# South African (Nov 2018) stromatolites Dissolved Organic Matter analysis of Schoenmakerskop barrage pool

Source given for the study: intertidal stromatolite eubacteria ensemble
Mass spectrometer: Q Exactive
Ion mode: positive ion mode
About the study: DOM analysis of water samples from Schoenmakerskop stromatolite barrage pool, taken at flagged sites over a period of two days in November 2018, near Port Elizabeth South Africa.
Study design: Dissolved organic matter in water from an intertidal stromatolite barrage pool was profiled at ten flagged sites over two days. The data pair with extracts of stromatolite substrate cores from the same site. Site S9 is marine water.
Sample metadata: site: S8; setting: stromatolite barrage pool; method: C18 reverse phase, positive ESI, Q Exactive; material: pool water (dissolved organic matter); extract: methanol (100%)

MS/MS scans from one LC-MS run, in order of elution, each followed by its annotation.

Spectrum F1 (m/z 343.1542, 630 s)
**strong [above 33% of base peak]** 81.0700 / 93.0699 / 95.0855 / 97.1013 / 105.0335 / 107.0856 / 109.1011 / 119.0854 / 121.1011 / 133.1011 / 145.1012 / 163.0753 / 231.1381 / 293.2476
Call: Composition C20H23O5+; not identified further. Confidence 0.99.
Assigned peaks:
- 81.0700 = C6H9+
- 93.0699 = C7H9+
- 95.0855 = C7H11+
- 97.1013 = C7H13+
- 105.0335 = C7H5O+
- 107.0856 = C8H11+
- 109.1011 = C8H13+
- 119.0854 = C9H11+
- 145.1012 = C11H13+
- 163.0753 = C10H11O2+
- 231.1381 = C15H19O2+

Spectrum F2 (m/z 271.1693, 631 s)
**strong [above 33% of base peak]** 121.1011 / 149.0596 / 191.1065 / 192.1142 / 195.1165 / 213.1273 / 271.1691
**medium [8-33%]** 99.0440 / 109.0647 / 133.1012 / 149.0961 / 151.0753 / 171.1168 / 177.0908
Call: Composition C18H23O2+; not identified further. Confidence 0.99.
Assigned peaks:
- 99.0440 = C5H7O2+
- 109.0647 = C7H9O+
- 149.0596 = C9H9O2+
- 149.0961 = C10H13O+
- 151.0753 = C9H11O2+
- 171.1168 = C13H15+
- 177.0908 = C11H13O2+ loss of C7H10
- 191.1065 = C12H15O2+ loss of C6H8
- 192.1142 = C12H16O2+•
- 195.1165 = C15H15+ loss of C3H8O2
- 213.1273 = C15H17O+ loss of C3H6O
- 271.1691 = C18H23O2+ precursor

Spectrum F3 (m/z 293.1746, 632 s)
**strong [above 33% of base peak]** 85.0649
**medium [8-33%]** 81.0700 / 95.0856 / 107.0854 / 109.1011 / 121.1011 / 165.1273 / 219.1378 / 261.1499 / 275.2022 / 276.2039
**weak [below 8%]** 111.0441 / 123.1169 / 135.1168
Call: Composition C17H25O4+; not identified further. Confidence 0.99.
Assigned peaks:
- 81.0700 = C6H9+
- 85.0649 = C5H9O+
- 95.0856 = C7H11+
- 107.0854 = C8H11+
- 109.1011 = C8H13+
- 111.0441 = C6H7O2+
- 123.1169 = C9H15+
- 135.1168 = C10H15+
- 165.1273 = C11H17O+
- 219.1378 = C14H19O2+ loss of C3H6O2
